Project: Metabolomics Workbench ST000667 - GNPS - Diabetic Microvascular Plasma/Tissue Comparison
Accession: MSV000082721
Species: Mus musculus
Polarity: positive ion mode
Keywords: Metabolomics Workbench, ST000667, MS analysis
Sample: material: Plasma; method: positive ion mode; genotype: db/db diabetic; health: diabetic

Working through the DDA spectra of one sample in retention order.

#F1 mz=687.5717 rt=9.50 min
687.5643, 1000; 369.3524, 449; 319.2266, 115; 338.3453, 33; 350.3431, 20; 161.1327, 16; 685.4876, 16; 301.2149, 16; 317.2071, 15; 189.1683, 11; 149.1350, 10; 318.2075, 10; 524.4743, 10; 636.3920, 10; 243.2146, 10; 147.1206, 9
Unassigned.

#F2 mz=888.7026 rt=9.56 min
615.4992, 1000 [C39H67O5+]; 575.5050, 823 [C37H67O4+]; 577.5107, 721 [C36H67NO4+•]; 853.7269, 566; 589.4847, 558 [C37H65O5+]; 569.4579, 477 [C37H61O4+]; 871.7305, 458; 543.4416, 374 [C35H59O4+]; 591.4929, 358; 871.6864, 335 [C57H91O6+]; 567.4402, 267 [C37H59O4+]; 601.5181, 245 [C39H69O4+]; 623.4993, 234; 621.4950, 216 [C37H67NO6+•]; 871.7614, 172; 571.4684, 161; 823.5120, 158; 599.5003, 135
The ion is C57H94NO6+.

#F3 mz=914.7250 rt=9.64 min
914.7243, 1000 [C59H96NO6+ precursor]; 569.4553, 131 [C37H61O4+]; 595.4738, 101 [C39H63O4+]; 615.4982, 51 [C39H67O5+]; 897.7070, 42; 669.5024, 25 [C41H67NO6+•]; 603.5350, 24 [C39H71O4+]; 647.5000, 23; 897.7591, 23; 617.5159, 22 [C39H69O5+]; 601.5050, 22 [C38H67NO4+•]; 897.7886, 18; 649.5128, 17 [C42H67NO4+•]; 617.4871, 17; 577.5173, 15 [C37H69O4+]; 285.2416, 14 [C17H33O3+]; 571.4549, 14 [C40H59O2+]; 597.4993, 13
C59H96NO6+; most likely C59H92O6 as [M+NH4]+. No structure assigned.

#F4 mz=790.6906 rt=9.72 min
790.6886, 1000 [C49H92NO6+ precursor]; 575.5064, 130 [C37H67O4+]; 519.4379, 124; 493.4248, 95 [C31H57O4+]; 491.4125, 77 [C31H55O4+]; 517.4250, 72 [C33H57O4+]; 547.4706, 70 [C35H63O4+]; 601.5192, 69 [C39H69O4+]; 545.4588, 56 [C35H61O4+]; 495.4426, 51 [C31H59O4+]; 773.6512, 50; 573.4844, 38; 773.8082, 33; 521.4546, 19 [C33H61O4+]; 755.6564, 13 [C49H87O5+]; 605.5506, 12 [C39H73O4+]; 773.7524, 12; 311.2669, 11
The ion is C49H92NO6+. Likely class: Glycerolipids.

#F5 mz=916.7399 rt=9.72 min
916.7370, 1000 [C59H98NO6+ precursor]; 571.4711, 156 [C37H63O4+]; 597.4856, 122 [C39H65O4+]; 899.7158, 71 [C59H95O6+]; 621.4877, 55 [C41H65O4+]; 595.4708, 37 [C39H63O4+]; 645.4841, 32; 619.4717, 26 [C41H63O4+]; 617.5112, 20 [C39H69O5+]; 311.2534, 17; 573.4860, 17 [C37H65O4+]; 337.2743, 15 [C21H37O3+]; 601.5201, 14 [C39H69O4+]; 623.5037, 14 [C41H67O4+]; 619.5279, 10 [C39H71O5+]; 599.5052, 10 [C39H67O4+]; 647.5049, 9 [C43H67O4+]; 881.7536, 8
triacylglycerol; TG 56:10; C59H94O6; [M+NH4]+.

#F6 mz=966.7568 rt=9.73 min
966.7515, 1000 [C63H100NO6+ precursor]; 621.4875, 294 [C41H65O4+]; 647.5031, 276 [C43H67O4+]; 949.7256, 82 [C63H97O6+]; 669.4879, 63 [C45H65O4+]; 337.2734, 56 [C21H37O3+]; 645.4863, 14 [C43H65O4+]; 201.1634, 13 [C15H21+]; 267.2109, 12; 311.2379, 11; 285.2206, 11; 385.2737, 9; 293.2266, 8; 931.7134, 7; 623.5021, 7
Level 3: TG 60:13 | C63H96O6 | [M+NH4]+.

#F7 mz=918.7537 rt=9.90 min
918.7476, 1000 [C59H100NO6+ precursor]; 573.4852, 427 [C37H65O4+]; 599.5012, 291 [C39H67O4+]; 621.4853, 193 [C41H65O4+]; 901.7227, 166; 647.5001, 131; 597.4855, 41 [C39H65O4+]; 623.5010, 38 [C41H67O4+]; 337.2733, 36 [C21H37O3+]; 311.2377, 31 [C22H31O+]; 619.4686, 28; 915.7965, 17; 285.2206, 16; 883.7143, 14; 201.1636, 13; 267.2101, 12; 293.2267, 12; 263.2367, 10
Level 4: C59H100NO6+.

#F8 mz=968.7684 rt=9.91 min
968.7653, 1000 [C63H102NO6+ precursor]; 623.5013, 293 [C41H67O4+]; 647.5010, 205 [C43H67O4+]; 951.7393, 85 [C63H99O6+]; 649.5161, 57 [C43H69O4+]; 671.4987, 54; 337.2730, 40 [C21H37O3+]; 621.4852, 34 [C41H65O4+]; 311.2383, 13 [C22H31O+]; 697.5168, 12; 203.1797, 11; 269.2264, 11; 625.5161, 9; 965.6490, 9; 385.2738, 9; 293.2254, 8; 287.2356, 8; 669.4822, 7
triacylglycerol; TG 60:12; C63H98O6; [M+NH4]+.

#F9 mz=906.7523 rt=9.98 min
906.7516, 1000 [C58H100NO6+ precursor]; 561.4857, 172 [C36H65O4+]; 587.5026, 113 [C38H67O4+]; 889.7286, 80 [C58H97O6+]; 609.4849, 47; 601.5167, 37 [C39H69O4+]; 621.4858, 37 [C41H65O4+]; 635.5032, 27 [C42H67O4+]; 824.6793, 25 [C52H90NO6+]; 647.5071, 24 [C43H67O4+]; 573.4839, 21; 337.2737, 17 [C21H37O3+]; 585.4882, 16 [C38H65O4+]; 607.4626, 11; 559.4708, 9 [C36H63O4+]; 325.2748, 8 [C20H37O3+]; 285.2216, 8 [C20H29O+]; 623.5097, 7
Lipid: TG 55:8 (C58H96O6, [M+NH4]+).

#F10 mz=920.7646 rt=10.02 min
920.7658, 1000 [C59H102NO6+ precursor]; 623.5019, 185 [C41H67O4+]; 903.7405, 175 [C59H99O6+]; 573.4865, 169 [C37H65O4+]; 649.5174, 140 [C43H69O4+]; 599.5024, 139 [C39H67O4+]; 601.5156, 46; 625.5154, 34; 621.4835, 30; 575.4984, 24; 337.2733, 20 [C21H37O3+]; 597.4835, 18; 313.2519, 14 [C22H33O+]; 885.7308, 13 [C59H97O5+]; 647.4948, 13; 574.4894, 10; 899.7139, 9; 311.2582, 9 [C19H35O3+]
[M+NH4]+ of TG 56:8, C59H98O6 (rule-based lipid annotation).

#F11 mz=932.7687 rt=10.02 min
932.7664, 1000 [C60H102NO6+ precursor]; 587.5024, 219 [C38H67O4+]; 850.6984, 114 [C54H92NO6+]; 915.7456, 76 [C60H99O6+]; 647.5024, 61 [C43H67O4+]; 635.5031, 50 [C42H67O4+]; 599.5001, 35; 613.5176, 30 [C40H69O4+]; 637.5190, 16 [C42H69O4+]; 633.4861, 15 [C42H65O4+]; 649.5131, 15; 621.4793, 13; 337.2706, 11; 611.5035, 10 [C40H67O4+]; 601.5139, 10; 914.8207, 10; 311.2403, 9; 609.4881, 9
The ion is C60H102NO6+.

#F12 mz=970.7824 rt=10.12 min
970.7820, 1000 [C63H104NO6+ precursor]; 625.5189, 396 [C41H69O4+]; 649.5183, 211 [C43H69O4+]; 953.7563, 115 [C63H101O6+]; 623.5041, 87 [C41H67O4+]; 697.5186, 61 [C47H69O4+]; 671.5018, 54 [C45H67O4+]; 339.2894, 49 [C21H39O3+]; 647.5005, 47 [C43H67O4+]; 311.2376, 21 [C22H31O+]; 651.5330, 20 [C43H71O4+]; 313.2631, 18; 967.6646, 17; 673.5166, 12; 269.2261, 12; 627.5339, 12; 293.2256, 12; 935.7433, 11
triacylglycerol; TG 60:11; C63H100O6; [M+NH4]+. Sum composition; the individual chains are not resolved.

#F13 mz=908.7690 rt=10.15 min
908.7659, 1000 [C58H102NO6+ precursor]; 575.5014, 216 [C37H67O4+]; 891.7383, 128; 589.5168, 97 [C38H69O4+]; 635.4997, 94; 611.5004, 86; 587.5009, 38 [C38H67O4+]; 609.4874, 37 [C40H65O4+]; 623.5015, 31 [C41H67O4+]; 637.5171, 26 [C42H69O4+]; 299.2360, 15 [C21H31O+]; 337.2726, 14 [C21H37O3+]; 826.6910, 13 [C52H92NO6+]; 561.4861, 12 [C36H65O4+]; 313.2737, 12 [C19H37O3+]; 873.7320, 10 [C58H97O5+]; 281.2252, 10 [C21H29+]; 339.2885, 9 [C21H39O3+]
The ion is C58H102NO6+.

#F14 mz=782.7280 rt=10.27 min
782.7199, 1000 [C48H96NO6+ precursor]; 509.4575, 408 [C32H61O4+]; 537.4841, 370; 523.4715, 306 [C33H63O4+]; 184.0735, 99 [C9H12O4+•]; 551.5062, 88 [C35H67O4+]; 495.4411, 40 [C31H59O4+]; 481.4249, 39 [C30H57O4+]; 565.5136, 28; 225.2218, 12; 211.2052, 10; 607.5386, 8
Best ion formula, uncertain: C48H96NO6+.

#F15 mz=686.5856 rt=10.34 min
369.3525, 1000 [C27H45+]; 367.3351, 612 [C27H43+]; 686.5843, 460 [C47H76NO2+ precursor]; 255.2093, 102; 431.0819, 44; 135.1197, 39; 241.2008, 36; 161.1324, 35; 147.1149, 33; 175.1510, 31; 259.2375, 28; 243.2085, 27; 368.1741, 26; 233.2281, 25; 229.2000, 23; 287.2681, 23; 669.5515, 22; 159.1179, 22
Fragments are those of a cholesteryl ester. Mass fits CE 20:6, C47H72O2, as [M+NH4]+. Double-bond position and branching are not determined.

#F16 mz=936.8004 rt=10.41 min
936.7964, 1000 [C60H106NO6+ precursor]; 854.7274, 344 [C54H96NO6+]; 603.5347, 107 [C39H71O4+]; 637.5162, 102 [C42H69O4+]; 919.7708, 101 [C60H103O6+]; 591.5328, 90 [C38H71O4+]; 617.5457, 49; 589.5187, 41 [C38H69O4+]; 649.5167, 27 [C43H69O4+]; 615.5315, 25; 639.5308, 23; 339.2889, 17 [C21H39O3+]; 853.7227, 15; 623.5023, 14; 635.5030, 12; 651.5268, 10; 625.5156, 10; 563.5024, 9
The ion is C60H106NO6+. Likely class: Glycerolipids.

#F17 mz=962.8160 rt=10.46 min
880.7385, 1000 [C56H98NO6+]; 962.8123, 484 [C62H108NO6+ precursor]; 617.5464, 85; 879.7402, 58 [C57H99O6+]; 945.7792, 27; 649.5169, 25; 663.5247, 24
The ion is C62H108NO6+. Likely class: Glycerolipids.

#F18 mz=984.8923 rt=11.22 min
984.8900, 1000 [C63H118NO6+ precursor]; 687.6265, 221 [C45H83O4+]; 599.5029, 101 [C39H67O4+]; 685.6107, 87 [C45H81O4+]; 967.8618, 84; 601.5181, 74 [C39H69O4+]; 689.6410, 14; 949.8646, 9 [C63H113O5+]; 627.5373, 8; 659.5891, 8; 629.5528, 8; 899.7985, 8; 683.6013, 7; 263.2361, 5
The ion is C63H118NO6+.

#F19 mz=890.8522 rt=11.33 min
593.5850, 1000 [C39H77O3+]; 890.8494, 892 [C57H112NO5+ precursor]; 617.5847, 689 [C41H77O3+]; 575.5026, 177; 591.5692, 155 [C39H75O3+]; 589.5529, 141 [C39H73O3+]; 873.8257, 109 [C57H109O5+]; 619.6019, 84 [C41H79O3+]; 603.5274, 67; 873.9277, 30
Best ion formula, uncertain: C57H112NO5+.

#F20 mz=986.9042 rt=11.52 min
986.9118, 1000 [C63H120NO6+ precursor]; 601.5187, 100 [C39H69O4+]; 689.6418, 93 [C45H85O4+]; 687.6270, 82 [C45H83O4+]; 970.0142, 70; 969.8767, 55; 713.6501, 33 [C47H85O4+]; 691.6562, 24; 685.6040, 24 [C44H79NO4+•]; 573.4848, 20; 969.9448, 16; 663.6250, 15; 951.9686, 15; 824.7750, 14 [C51H102NO6+]; 59.0648, 14; 425.4004, 14 [C27H53O3+]; 675.6002, 12; 952.0286, 12
The ion is C63H120NO6+.

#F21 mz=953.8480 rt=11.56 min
953.8506, 1000 [C60H114NaO6+ precursor]; 871.8071, 198 [C55H108NaO5+]; 876.5971, 17; 936.5612, 10; 846.5359, 9; 640.2990, 7; 895.8759, 7; 893.8325, 7; 851.1109, 7; 797.7413, 6; 759.4781, 6; 622.2989, 6; 759.6047, 5; 571.4604, 5; 873.8964, 5
Best ion formula, uncertain: C60H114NaO6+.

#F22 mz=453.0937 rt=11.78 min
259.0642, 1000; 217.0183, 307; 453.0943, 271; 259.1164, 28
Unknown.

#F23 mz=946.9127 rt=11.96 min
946.9125, 1000 [C61H120NO5+ precursor]; 649.6467, 730 [C43H85O3+]; 647.6317, 403 [C43H83O3+]; 673.6461, 302; 645.6150, 200; 929.8901, 117 [C61H117O5+]; 603.5337, 112; 575.4974, 70; 675.6644, 66 [C45H87O3+]; 617.5858, 56 [C41H77O3+]; 929.9764, 35; 621.6191, 26; 619.5951, 18; 631.5696, 17
Best ion formula, uncertain: C61H120NO5+.

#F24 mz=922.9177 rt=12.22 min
649.6491, 1000 [C43H85O3+]; 922.9148, 533 [C59H120NO5+ precursor]; 621.6176, 393 [C41H81O3+]; 593.5865, 109 [C39H77O3+]; 905.8891, 105 [C59H117O5+]; 579.5336, 93; 607.5668, 45; 551.5060, 34
Best ion formula, uncertain: C59H120NO5+.

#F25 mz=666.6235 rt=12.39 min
369.3509, 1000 [C27H45+]; 666.6220, 372 [C45H80NO2+ precursor]; 649.5430, 81; 161.1285, 24; 243.2092, 22
C45H80NO2+; most likely C45H76O2 as [M+NH4]+. No structure assigned. Likely class: Steroids and steroid derivatives.

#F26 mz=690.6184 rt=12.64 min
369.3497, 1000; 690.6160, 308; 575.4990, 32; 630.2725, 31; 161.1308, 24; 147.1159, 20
CE 20:4, C47H76O2, [M+NH4]+; cholesteryl ester by its class-specific fragments.
